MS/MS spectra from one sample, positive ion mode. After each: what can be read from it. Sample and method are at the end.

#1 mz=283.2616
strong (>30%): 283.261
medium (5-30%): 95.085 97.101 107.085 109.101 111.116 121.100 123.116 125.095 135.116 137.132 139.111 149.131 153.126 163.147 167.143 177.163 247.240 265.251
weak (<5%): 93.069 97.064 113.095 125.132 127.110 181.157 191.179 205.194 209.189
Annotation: Likely formula C18H34O2 ([M+H]+, ion C18H35O2+). (p = 0.72). It comes off at 28.5 min.
Peak formulas, by exact mass: m/z 93.069 C7H9+ | m/z 95.085 C7H11+ | m/z 97.064 C6H9O+ | m/z 97.101 C7H13+ | m/z 107.085 C8H11+ | m/z 109.101 C8H13+ | m/z 111.116 C8H15+ | m/z 113.095 C7H13O+ | m/z 121.100 C9H13+ | m/z 123.116 C9H15+ | m/z 125.095 C8H13O+ | m/z 125.132 C9H17+ | m/z 127.110 C8H15O+ | m/z 135.116 C10H15+ | m/z 137.132 C10H17+ | m/z 139.111 C9H15O+ | m/z 149.131 C11H17+ | m/z 153.126 C10H17O+ | m/z 167.143 C11H19O+ | m/z 181.157 C12H21O+ | m/z 205.194 C15H25+ | m/z 209.189 C14H25O+ | m/z 247.240 C18H31+ | m/z 265.251 C18H33O+ | m/z 283.261 C18H35O2+ precursor

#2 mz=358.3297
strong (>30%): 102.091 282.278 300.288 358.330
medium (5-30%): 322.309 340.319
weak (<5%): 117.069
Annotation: Likely formula C21H43NO3 ([M+H]+, ion C21H44NO3+). (p = 0.73). It comes off at 28.8 min.
Possible structures for C21H43NO3 [M+H]+ (probability): CCCCCCCCCCCCCCC1OC(C)(C)OC1C(N)CO: 0.14 | CCCCCCCCCCCCCCC(O)C1OC(C)(C)OCC1N: 0.06 | other: 0.80
Peak formulas, by exact mass: m/z 102.091 C5H12NO+ | m/z 117.069 C9H9+ | m/z 282.278 C18H36NO+ | m/z 300.288 C18H38NO2+ | m/z 322.309 C21H40NO+ | m/z 340.319 C21H42NO2+ | m/z 358.330 C21H44NO3+ precursor

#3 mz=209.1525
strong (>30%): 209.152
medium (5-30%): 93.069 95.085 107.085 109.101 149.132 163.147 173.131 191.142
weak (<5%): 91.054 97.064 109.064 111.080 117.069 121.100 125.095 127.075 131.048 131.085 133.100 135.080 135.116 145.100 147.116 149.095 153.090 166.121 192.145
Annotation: Composition C13H21O2+; not identified further. (p = 1.00). It comes off at 28.8 min.
Peak formulas, by exact mass: m/z 91.054 C7H7+ | m/z 93.069 C7H9+ | m/z 95.085 C7H11+ | m/z 97.064 C6H9O+ | m/z 107.085 C8H11+ | m/z 109.064 C7H9O+ | m/z 109.101 C8H13+ | m/z 111.080 C7H11O+ | m/z 121.100 C9H13+ | m/z 125.095 C8H13O+ | m/z 127.075 C7H11O2+ | m/z 131.085 C10H11+ | m/z 133.100 C10H13+ | m/z 135.080 C9H11O+ | m/z 135.116 C10H15+ | m/z 145.100 C11H13+ | m/z 147.116 C11H15+ | m/z 149.095 C10H13O+ | m/z 149.132 C11H17+ | m/z 153.090 C9H13O2+ | m/z 163.147 C12H19+ | m/z 173.131 C13H17+ | m/z 191.142 C13H19O+ | m/z 209.152 C13H21O2+ precursor

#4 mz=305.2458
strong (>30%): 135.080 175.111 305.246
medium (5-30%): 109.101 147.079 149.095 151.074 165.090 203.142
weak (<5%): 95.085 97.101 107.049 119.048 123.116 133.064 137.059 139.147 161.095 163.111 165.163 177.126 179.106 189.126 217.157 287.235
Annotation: Composition C20H33O2+; not identified further. (p = 1.00). It comes off at 28.9 min.
Peak formulas, by exact mass: m/z 95.085 C7H11+ | m/z 97.101 C7H13+ | m/z 107.049 C7H7O+ | m/z 109.101 C8H13+ | m/z 119.048 C8H7O+ | m/z 123.116 C9H15+ | m/z 133.064 C9H9O+ | m/z 135.080 C9H11O+ | m/z 137.059 C8H9O2+ | m/z 139.147 C10H19+ | m/z 147.079 C10H11O+ | m/z 149.095 C10H13O+ | m/z 151.074 C9H11O2+ | m/z 161.095 C11H13O+ | m/z 163.111 C11H15O+ | m/z 165.090 C10H13O2+ | m/z 165.163 C12H21+ | m/z 175.111 C12H15O+ | m/z 177.126 C12H17O+ | m/z 179.106 C11H15O2+ | m/z 189.126 C13H17O+ | m/z 203.142 C14H19O+ | m/z 217.157 C15H21O+ | m/z 287.235 C20H31O+ | m/z 305.246 C20H33O2+ precursor

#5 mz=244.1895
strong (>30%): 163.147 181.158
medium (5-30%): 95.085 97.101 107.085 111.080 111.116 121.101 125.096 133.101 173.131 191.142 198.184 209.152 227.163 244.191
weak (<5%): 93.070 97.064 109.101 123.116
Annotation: Composition C13H26NO3+; not identified further. (p = 1.00). It comes off at 28.9 min.
Peak formulas, by exact mass: m/z 93.070 C7H9+ | m/z 95.085 C7H11+ | m/z 97.064 C6H9O+ | m/z 97.101 C7H13+ | m/z 107.085 C8H11+ | m/z 109.101 C8H13+ | m/z 111.080 C7H11O+ | m/z 111.116 C8H15+ | m/z 121.101 C9H13+ | m/z 123.116 C9H15+ | m/z 125.096 C8H13O+ | m/z 133.101 C10H13+ | m/z 163.147 C12H19+ | m/z 173.131 C13H17+ | m/z 181.158 C12H21O+ | m/z 191.142 C13H19O+ | m/z 198.184 C12H24NO+ | m/z 209.152 C13H21O2+ | m/z 227.163 C13H23O3+ | m/z 244.191 C13H26NO3+ precursor

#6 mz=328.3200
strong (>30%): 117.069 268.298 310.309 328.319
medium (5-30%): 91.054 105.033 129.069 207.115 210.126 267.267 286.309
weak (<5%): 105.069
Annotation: Likely formula C20H41NO2 ([M+H]+, ion C20H42NO2+). (p = 0.81). It comes off at 29.3 min.
Possible structures for C20H41NO2 [M+H]+ (probability): N-[(2S,3R)-3-hydroxyoctadecan-2-yl]acetamide, CCCCCCCCCCCCCCCC(O)C(C)NC(C)=O: 0.10 | N-(18-hydroxyoctadecyl)acetamide, CC(=O)NCCCCCCCCCCCCCCCCCCO: 0.07 | NAE 18:0, CCCCCCCCCCCCCCCCCC(=O)NCCO: 0.04 | other: 0.79
Peak formulas, by exact mass: m/z 91.054 C7H7+ | m/z 105.069 C8H9+ | m/z 267.267 C18H35O+ | m/z 268.298 C18H38N+ | m/z 286.309 C18H40NO+ | m/z 310.309 C20H40NO+ | m/z 328.319 C20H42NO2+ precursor

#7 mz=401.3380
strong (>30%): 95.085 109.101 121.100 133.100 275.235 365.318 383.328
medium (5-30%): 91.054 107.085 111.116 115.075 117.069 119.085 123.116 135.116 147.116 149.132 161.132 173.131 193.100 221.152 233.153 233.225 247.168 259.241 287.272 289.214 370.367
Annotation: Composition C27H45O2+; not identified further. (p = 1.00). It comes off at 29.3 min.
Peak formulas, by exact mass: m/z 91.054 C7H7+ | m/z 95.085 C7H11+ | m/z 107.085 C8H11+ | m/z 109.101 C8H13+ | m/z 111.116 C8H15+ | m/z 115.075 C6H11O2+ | m/z 117.069 C9H9+ | m/z 119.085 C9H11+ | m/z 121.100 C9H13+ | m/z 123.116 C9H15+ | m/z 133.100 C10H13+ | m/z 135.116 C10H15+ | m/z 147.116 C11H15+ | m/z 149.132 C11H17+ | m/z 161.132 C12H17+ | m/z 173.131 C13H17+ | m/z 221.152 C14H21O2+ | m/z 233.153 C15H21O2+ | m/z 233.225 C17H29+ | m/z 247.168 C16H23O2+ | m/z 259.241 C19H31+ | m/z 275.235 C19H31O+ | m/z 287.272 C21H35+ | m/z 289.214 C19H29O2+ | m/z 365.318 C27H41+ | m/z 383.328 C27H43O+

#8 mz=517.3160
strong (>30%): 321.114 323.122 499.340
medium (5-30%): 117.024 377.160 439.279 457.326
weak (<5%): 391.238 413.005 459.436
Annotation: Not annotated. It comes off at 29.5 min.

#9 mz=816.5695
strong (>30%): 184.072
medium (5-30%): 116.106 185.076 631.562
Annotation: Lipid PS 38:2 (C44H82NO10P, [M+H]+); chains and positions are not fixed. (p = 0.93). It comes off at 29.6 min.
Peak formulas, by exact mass: m/z 116.106 C6H14NO+ | m/z 184.072 C5H15NO4P+ | m/z 631.562 C41H75O4+

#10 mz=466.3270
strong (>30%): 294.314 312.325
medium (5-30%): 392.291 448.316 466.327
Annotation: Likely formula C23H48NO6P ([M+H]+, ion C23H49NO6P+). Class: Glycerophospholipids. (p = 0.98). It comes off at 29.8 min.
Peak formulas, by exact mass: m/z 294.314 C20H40N+ | m/z 312.325 C20H42NO+ | m/z 392.291 C20H43NO4P+ | m/z 448.316 C23H47NO5P+ | m/z 466.327 C23H49NO6P+ precursor

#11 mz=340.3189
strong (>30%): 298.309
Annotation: Composition C21H42NO2+; not identified further. (p = 1.00). It comes off at 30.2 min.
Peak formulas, by exact mass: m/z 298.309 C19H40NO+

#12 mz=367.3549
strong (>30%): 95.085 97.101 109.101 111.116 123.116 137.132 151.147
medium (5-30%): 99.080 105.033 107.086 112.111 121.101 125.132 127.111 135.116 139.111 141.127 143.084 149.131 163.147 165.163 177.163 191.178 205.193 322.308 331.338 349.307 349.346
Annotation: Likely formula C24H46O2 ([M+H]+, ion C24H47O2+). (p = 0.95). It comes off at 30.2 min.
Peak formulas, by exact mass: m/z 95.085 C7H11+ | m/z 97.101 C7H13+ | m/z 99.080 C6H11O+ | m/z 107.086 C8H11+ | m/z 109.101 C8H13+ | m/z 111.116 C8H15+ | m/z 121.101 C9H13+ | m/z 123.116 C9H15+ | m/z 125.132 C9H17+ | m/z 127.111 C8H15O+ | m/z 135.116 C10H15+ | m/z 137.132 C10H17+ | m/z 139.111 C9H15O+ | m/z 141.127 C9H17O+ | m/z 149.131 C11H17+ | m/z 151.147 C11H19+ | m/z 163.147 C12H19+ | m/z 165.163 C12H21+ | m/z 177.163 C13H21+ | m/z 191.178 C14H23+ | m/z 349.346 C24H45O+

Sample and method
Organism: Homo sapiens
Mass spectrometer: LTQ Orbitrap Velos
Sample: extract: MPLEx chloroform/methanol, lipid phase; material: primary human airway epithelial cells; treatment: icMERS-CoV infection; time: 48 h; method: lipidomics, positive mode, LC-MS/MS, LTQ Orbitrap Velos
Project: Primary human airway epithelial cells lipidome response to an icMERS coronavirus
